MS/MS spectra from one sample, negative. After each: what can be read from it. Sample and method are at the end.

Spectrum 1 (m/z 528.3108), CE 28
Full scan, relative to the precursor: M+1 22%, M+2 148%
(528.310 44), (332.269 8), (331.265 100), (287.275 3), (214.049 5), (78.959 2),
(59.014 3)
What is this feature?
lysophosphatidylethanolamine; LPE 22:4; C27H48NO7P; [M-H]-. tR 5.3 min.
Annotated peaks: 528.310 C27H47NO7P- (precursor); 331.265 C22H35O2-; 214.049 C5H13NO6P-

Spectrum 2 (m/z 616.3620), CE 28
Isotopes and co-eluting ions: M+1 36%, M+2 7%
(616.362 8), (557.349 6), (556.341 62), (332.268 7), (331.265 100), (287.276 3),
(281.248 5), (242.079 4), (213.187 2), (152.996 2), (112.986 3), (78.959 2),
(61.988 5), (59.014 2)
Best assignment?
Fragments are those of a lysophosphatidylcholine. Mass fits LPC 22:4, C30H54NO7P, as [M+HCOO]-. tR 5.1 min.
Annotated peaks: 616.362 C31H55NO9P- (precursor); 556.341 C29H51NO7P-; 331.265 C22H35O2-; 281.248 C18H33O2-

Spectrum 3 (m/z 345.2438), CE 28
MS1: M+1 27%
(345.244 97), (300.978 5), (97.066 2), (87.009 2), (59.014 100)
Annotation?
Ion formula probably C22H33O3-. tR 5.3 min.
Annotated peaks: 345.244 C22H33O3- (precursor); 59.014 C2H3O2-

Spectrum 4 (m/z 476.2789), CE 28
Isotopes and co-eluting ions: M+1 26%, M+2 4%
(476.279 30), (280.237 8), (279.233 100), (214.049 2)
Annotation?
Fragments are those of a lysophosphatidylethanolamine. Mass fits LPE 18:2, C23H44NO7P, as [M-H]-. Double-bond position and branching are not determined. tR 4.5 min.
Annotated peaks: 476.279 C23H43NO7P- (precursor); 279.233 C18H31O2-

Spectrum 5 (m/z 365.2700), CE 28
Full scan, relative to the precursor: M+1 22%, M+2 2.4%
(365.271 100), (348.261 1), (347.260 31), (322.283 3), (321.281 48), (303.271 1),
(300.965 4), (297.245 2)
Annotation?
Composition C22H37O4-; not identified further. tR 4.2 min.
Annotated peaks: 365.271 C22H37O4- (precursor); 347.260 C22H35O3-; 321.281 C21H37O2-; 297.245 C18H33O3-

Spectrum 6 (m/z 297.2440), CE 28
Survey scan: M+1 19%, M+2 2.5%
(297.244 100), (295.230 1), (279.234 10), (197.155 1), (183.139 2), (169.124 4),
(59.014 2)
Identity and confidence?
Composition C18H33O3-; not identified further. Class: Fatty Acyls. tR 4.3 min.
Annotated peaks: 297.244 C18H33O3- (precursor); 279.234 C18H31O2-; 197.155 C12H21O2-; 183.139 C11H19O2-; 169.124 C10H17O2-; 59.014 C2H3O2-

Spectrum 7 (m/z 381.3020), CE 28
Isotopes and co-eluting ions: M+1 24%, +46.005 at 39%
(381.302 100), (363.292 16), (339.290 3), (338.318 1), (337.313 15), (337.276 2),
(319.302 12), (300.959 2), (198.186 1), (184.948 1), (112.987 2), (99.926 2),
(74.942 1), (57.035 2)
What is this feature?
Ion C23H41O4-, likely [M-H]- of C23H42O4; structure open. tR 4.9 min.
Annotated peaks: 381.302 C23H41O4- (precursor); 363.292 C23H39O3-; 339.290 C21H39O3-; 337.313 C22H41O2-; 337.276 C21H37O3-; 319.302 C22H39O-; 57.035 C3H5O-

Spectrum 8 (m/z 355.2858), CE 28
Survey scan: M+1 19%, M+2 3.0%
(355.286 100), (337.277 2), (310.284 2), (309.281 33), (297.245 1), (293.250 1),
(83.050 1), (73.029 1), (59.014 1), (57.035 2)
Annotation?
Composition C21H39O4-; not identified further. tR 4.2 min.
Annotated peaks: 355.286 C21H39O4- (precursor); 337.277 C21H37O3-; 309.281 C20H37O2-; 59.014 C2H3O2-; 57.035 C3H5O-

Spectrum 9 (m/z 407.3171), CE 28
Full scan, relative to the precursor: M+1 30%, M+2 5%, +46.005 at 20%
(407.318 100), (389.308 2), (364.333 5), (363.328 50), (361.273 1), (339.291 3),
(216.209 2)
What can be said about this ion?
Ion C25H43O4-, likely [M-H]- of C25H44O4; structure open. Class: Fatty Acyls. tR 5.3 min.
Annotated peaks: 407.318 C25H43O4- (precursor); 363.328 C24H43O2-; 339.291 C21H39O3-

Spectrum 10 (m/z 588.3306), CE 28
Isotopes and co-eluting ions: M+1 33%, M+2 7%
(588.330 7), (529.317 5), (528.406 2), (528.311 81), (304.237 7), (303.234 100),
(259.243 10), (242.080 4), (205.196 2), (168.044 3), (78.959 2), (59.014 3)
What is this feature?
Fragments are those of a lysophosphatidylcholine. Mass fits LPC 20:4, C28H50NO7P, as [M+HCOO]-. tR 4.2 min.
Annotated peaks: 588.330 C29H51NO9P- (precursor); 528.311 C27H47NO7P-; 303.234 C20H31O2-; 259.243 C19H31-; 242.080 C7H17NO6P-

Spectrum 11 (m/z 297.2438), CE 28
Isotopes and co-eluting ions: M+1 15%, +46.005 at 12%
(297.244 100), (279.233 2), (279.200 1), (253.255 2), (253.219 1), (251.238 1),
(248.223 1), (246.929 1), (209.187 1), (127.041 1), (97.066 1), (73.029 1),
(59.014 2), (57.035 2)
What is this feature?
Composition C18H33O3-; not identified further. tR 5.3 min.
Annotated peaks: 297.244 C18H33O3- (precursor); 279.233 C18H31O2-; 253.255 C17H33O-; 251.238 C17H31O-; 127.041 C6H7O3-; 97.066 C6H9O-; 73.029 C3H5O2-; 59.014 C2H3O2-; 57.035 C3H5O-

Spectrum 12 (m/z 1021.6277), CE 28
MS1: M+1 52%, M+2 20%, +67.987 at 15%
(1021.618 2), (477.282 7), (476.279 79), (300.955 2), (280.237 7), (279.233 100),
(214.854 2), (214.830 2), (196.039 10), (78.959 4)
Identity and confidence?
No confident match or formula. tR 4.7 min.

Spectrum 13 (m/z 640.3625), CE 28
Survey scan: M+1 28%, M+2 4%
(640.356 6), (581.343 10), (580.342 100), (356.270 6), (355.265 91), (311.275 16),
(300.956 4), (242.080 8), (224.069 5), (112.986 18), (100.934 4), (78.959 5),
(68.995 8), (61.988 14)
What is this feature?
LPC 24:6, C32H54NO7P, [M+HCOO]-; lysophosphatidylcholine by its class-specific fragments. Double-bond position and branching are not determined. tR 4.8 min.
Annotated peaks: 640.356 C33H55NO9P- (precursor); 580.342 C31H51NO7P-; 355.265 C24H35O2-; 311.275 C23H35-; 242.080 C7H17NO6P-; 224.069 C7H15NO5P-; 78.959 O3P-

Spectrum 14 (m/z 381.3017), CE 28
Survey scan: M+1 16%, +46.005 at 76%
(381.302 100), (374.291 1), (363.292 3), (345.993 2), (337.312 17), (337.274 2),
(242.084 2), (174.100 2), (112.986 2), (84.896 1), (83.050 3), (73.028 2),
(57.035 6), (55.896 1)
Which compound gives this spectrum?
Ion C23H41O4-, likely [M-H]- of C23H42O4; structure open. tR 4.4 min.
Annotated peaks: 381.302 C23H41O4- (precursor); 363.292 C23H39O3-; 337.312 C22H41O2-; 83.050 C5H7O-; 57.035 C3H5O-
Ranked candidates for C23H42O4 [M-H]-: CCCCCCCCCCCC(C(C)C(=O)O)C1(CCCCC(=O)O)CC1 (0.07); CCCCCCCCCCCCCCCC1(C)CC2(C)OC(=O)CC2OO1 (0.04); 3-[1-(6-carboxyhexyl)cyclopropyl]-2-methyldodecanoic acid, CCCCCCCCCC(C(C)C(=O)O)C1(CCCCCCC(=O)O)CC1 (0.03); not listed (0.86)

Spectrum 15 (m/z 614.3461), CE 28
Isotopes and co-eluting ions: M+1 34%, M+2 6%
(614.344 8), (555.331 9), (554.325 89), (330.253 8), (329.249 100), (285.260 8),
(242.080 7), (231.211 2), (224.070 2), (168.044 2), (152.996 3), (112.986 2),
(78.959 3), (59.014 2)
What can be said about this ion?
Fragments are those of a lysophosphatidylcholine. Mass fits LPC 22:5, C30H52NO7P, as [M+HCOO]-. tR 4.3 min.
Annotated peaks: 614.344 C31H53NO9P- (precursor); 554.325 C29H49NO7P-; 329.249 C22H33O2-; 285.260 C21H33-; 242.080 C7H17NO6P-

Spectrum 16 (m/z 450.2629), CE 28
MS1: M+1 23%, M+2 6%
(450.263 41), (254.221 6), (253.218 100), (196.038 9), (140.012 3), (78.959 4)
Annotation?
[M-H]- of LPE 16:1, C21H42NO7P (rule-based lipid annotation). Double-bond position and branching are not determined. tR 4.2 min.
Annotated peaks: 450.263 C21H41NO7P- (precursor); 253.218 C16H29O2-; 196.038 C5H11NO5P-

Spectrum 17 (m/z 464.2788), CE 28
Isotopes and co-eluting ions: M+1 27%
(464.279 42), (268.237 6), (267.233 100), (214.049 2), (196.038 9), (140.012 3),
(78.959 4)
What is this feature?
[M-H]- of LPE 17:1, C22H44NO7P (rule-based lipid annotation). tR 4.9 min.
Annotated peaks: 464.279 C22H43NO7P- (precursor); 267.233 C17H31O2-; 196.038 C5H11NO5P-; 78.959 O3P-

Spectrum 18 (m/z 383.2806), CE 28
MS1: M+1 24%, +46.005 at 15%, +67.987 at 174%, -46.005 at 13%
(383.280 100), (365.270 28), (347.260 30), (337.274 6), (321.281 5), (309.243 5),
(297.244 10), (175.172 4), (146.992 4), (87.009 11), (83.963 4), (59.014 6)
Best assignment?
Composition C22H39O5-; not identified further. tR 4.3 min.
Annotated peaks: 383.280 C22H39O5- (precursor); 365.270 C22H37O4-; 347.260 C22H35O3-; 337.274 C21H37O3-; 321.281 C21H37O2-; 309.243 C19H33O3-; 297.244 C18H33O3-; 87.009 C3H3O3-; 59.014 C2H3O2-

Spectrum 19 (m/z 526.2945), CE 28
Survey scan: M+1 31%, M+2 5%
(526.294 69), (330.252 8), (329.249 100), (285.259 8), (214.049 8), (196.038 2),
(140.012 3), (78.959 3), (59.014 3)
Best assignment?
lysophosphatidylethanolamine; LPE 22:5; C27H46NO7P; [M-H]-. tR 4.5 min.
Annotated peaks: 526.294 C27H45NO7P- (precursor); 329.249 C22H33O2-; 285.259 C21H33-; 214.049 C5H13NO6P-

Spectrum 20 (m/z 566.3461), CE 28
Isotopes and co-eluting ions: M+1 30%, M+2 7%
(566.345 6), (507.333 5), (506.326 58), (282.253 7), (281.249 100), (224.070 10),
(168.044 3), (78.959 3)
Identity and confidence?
Lipid: LPC 18:1 (C26H52NO7P, [M+HCOO]-). tR 5.4 min.
Annotated peaks: 566.345 C27H53NO9P- (precursor); 506.326 C25H49NO7P-; 281.249 C18H33O2-; 224.070 C7H15NO5P-

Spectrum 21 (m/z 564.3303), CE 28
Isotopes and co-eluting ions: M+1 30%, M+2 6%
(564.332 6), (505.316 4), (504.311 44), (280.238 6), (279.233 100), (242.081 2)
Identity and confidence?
Fragments are those of a lysophosphatidylcholine. Mass fits LPC 18:2, C26H50NO7P, as [M+HCOO]-. tR 4.3 min.
Annotated peaks: 564.332 C27H51NO9P- (precursor); 504.311 C25H47NO7P-; 279.233 C18H31O2-

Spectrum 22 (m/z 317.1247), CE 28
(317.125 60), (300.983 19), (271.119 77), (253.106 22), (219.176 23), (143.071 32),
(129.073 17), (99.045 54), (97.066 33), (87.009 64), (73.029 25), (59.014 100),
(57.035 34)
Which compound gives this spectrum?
Composition C14H21O8-; not identified further. tR 4.5 min.
Annotated peaks: 317.125 C14H21O8- (precursor); 271.119 C13H19O6-; 143.071 C7H11O3-; 99.045 C5H7O2-; 97.066 C6H9O-; 87.009 C3H3O3-; 73.029 C3H5O2-; 59.014 C2H3O2-; 57.035 C3H5O-

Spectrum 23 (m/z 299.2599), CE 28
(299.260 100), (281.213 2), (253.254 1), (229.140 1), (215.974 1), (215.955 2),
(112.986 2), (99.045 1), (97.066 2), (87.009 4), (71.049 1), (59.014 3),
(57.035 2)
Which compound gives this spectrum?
Composition C18H35O3-; not identified further. tR 4.7 min.
Annotated peaks: 299.260 C18H35O3- (precursor); 253.254 C17H33O-; 99.045 C5H7O2-; 97.066 C6H9O-; 87.009 C3H3O3-; 59.014 C2H3O2-; 57.035 C3H5O-

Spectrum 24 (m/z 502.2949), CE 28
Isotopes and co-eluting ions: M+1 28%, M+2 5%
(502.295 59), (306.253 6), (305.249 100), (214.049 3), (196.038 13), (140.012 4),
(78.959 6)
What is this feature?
Lipid: LPE 20:3 (C25H46NO7P, [M-H]-). tR 5.1 min.
Annotated peaks: 502.295 C25H45NO7P- (precursor); 305.249 C20H33O2-; 196.038 C5H11NO5P-; 78.959 O3P-

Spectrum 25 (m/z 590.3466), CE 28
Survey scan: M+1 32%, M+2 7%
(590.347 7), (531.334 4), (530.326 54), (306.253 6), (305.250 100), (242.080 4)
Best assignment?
Lipid: LPC 20:3 (C28H52NO7P, [M+HCOO]-). The chain is known only by its carbons and double bonds. tR 4.8 min.
Annotated peaks: 590.347 C29H53NO9P- (precursor); 530.326 C27H49NO7P-; 305.250 C20H33O2-

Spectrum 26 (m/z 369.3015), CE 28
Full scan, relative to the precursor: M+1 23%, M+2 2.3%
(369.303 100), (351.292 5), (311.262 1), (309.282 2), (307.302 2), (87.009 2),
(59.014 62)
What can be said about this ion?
Composition C22H41O4-; not identified further. tR 4.4 min.
Annotated peaks: 369.303 C22H41O4- (precursor); 351.292 C22H39O3-; 59.014 C2H3O2-

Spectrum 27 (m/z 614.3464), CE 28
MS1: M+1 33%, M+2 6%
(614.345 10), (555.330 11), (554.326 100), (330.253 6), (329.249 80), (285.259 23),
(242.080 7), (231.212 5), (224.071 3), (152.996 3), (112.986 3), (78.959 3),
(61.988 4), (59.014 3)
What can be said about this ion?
[M+HCOO]- of LPC 22:5, C30H52NO7P (rule-based lipid annotation). The chain is known only by its carbons and double bonds. tR 4.8 min.
Annotated peaks: 614.345 C31H53NO9P- (precursor); 554.326 C29H49NO7P-; 329.249 C22H33O2-; 285.259 C21H33-; 242.080 C7H17NO6P-; 231.212 C17H27-

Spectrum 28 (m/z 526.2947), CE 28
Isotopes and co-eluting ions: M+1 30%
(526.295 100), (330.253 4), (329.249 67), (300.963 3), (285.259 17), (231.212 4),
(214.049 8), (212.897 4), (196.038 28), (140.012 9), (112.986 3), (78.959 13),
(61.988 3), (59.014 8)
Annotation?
lysophosphatidylethanolamine; LPE 22:5; C27H46NO7P; [M-H]-. tR 5.1 min.
Annotated peaks: 526.295 C27H45NO7P- (precursor); 329.249 C22H33O2-; 285.259 C21H33-; 231.212 C17H27-; 214.049 C5H13NO6P-; 196.038 C5H11NO5P-; 140.012 C2H7NO4P-; 78.959 O3P-; 59.014 C2H3O2-

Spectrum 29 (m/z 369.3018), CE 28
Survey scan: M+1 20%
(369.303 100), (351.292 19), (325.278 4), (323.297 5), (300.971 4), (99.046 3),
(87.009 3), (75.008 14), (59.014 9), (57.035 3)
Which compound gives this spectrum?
Composition C22H41O4-; not identified further. tR 5.0 min.
Annotated peaks: 369.303 C22H41O4- (precursor); 351.292 C22H39O3-; 323.297 C21H39O2-; 99.046 C5H7O2-; 87.009 C3H3O3-; 75.008 C2H3O3-; 59.014 C2H3O2-; 57.035 C3H5O-

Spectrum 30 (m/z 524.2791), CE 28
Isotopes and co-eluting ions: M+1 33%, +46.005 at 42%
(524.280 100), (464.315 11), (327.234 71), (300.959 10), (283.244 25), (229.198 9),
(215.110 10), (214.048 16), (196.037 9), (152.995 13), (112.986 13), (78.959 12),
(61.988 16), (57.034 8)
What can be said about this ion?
lysophosphatidylethanolamine; LPE 22:6; C27H44NO7P; [M-H]-. The chain is known only by its carbons and double bonds. tR 4.8 min.
Annotated peaks: 524.280 C27H43NO7P- (precursor); 327.234 C22H31O2-; 283.244 C21H31-; 196.037 C5H11NO5P-; 152.995 C3H6O5P-; 78.959 O3P-; 57.034 C3H5O-

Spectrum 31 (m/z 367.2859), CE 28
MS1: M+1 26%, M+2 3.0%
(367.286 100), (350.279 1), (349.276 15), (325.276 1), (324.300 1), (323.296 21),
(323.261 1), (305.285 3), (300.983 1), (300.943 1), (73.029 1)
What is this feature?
Ion C22H39O4-, likely [M-H]- of C22H40O4; structure open. Class: Fatty Acyls. tR 4.5 min.
Annotated peaks: 367.286 C22H39O4- (precursor); 349.276 C22H37O3-; 323.296 C21H39O2-; 323.261 C20H35O3-; 305.285 C21H37O-

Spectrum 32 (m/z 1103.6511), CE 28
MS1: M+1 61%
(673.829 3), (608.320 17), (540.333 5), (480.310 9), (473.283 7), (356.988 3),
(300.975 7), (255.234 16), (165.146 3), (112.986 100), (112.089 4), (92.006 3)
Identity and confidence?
No annotation. tR 5.3 min.

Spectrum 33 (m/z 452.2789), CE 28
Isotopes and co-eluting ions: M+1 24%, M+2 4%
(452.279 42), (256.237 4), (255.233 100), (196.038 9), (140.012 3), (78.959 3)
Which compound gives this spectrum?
Fragments are those of a lysophosphatidylethanolamine. Mass fits LPE 16:0, C21H44NO7P, as [M-H]-. tR 5.4 min.
Annotated peaks: 452.279 C21H43NO7P- (precursor); 255.233 C16H31O2-; 196.038 C5H11NO5P-

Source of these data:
Organism or sample type: Mus musculus
Instrument: Thermo Q Exactive HF hybrid Orbitrap
This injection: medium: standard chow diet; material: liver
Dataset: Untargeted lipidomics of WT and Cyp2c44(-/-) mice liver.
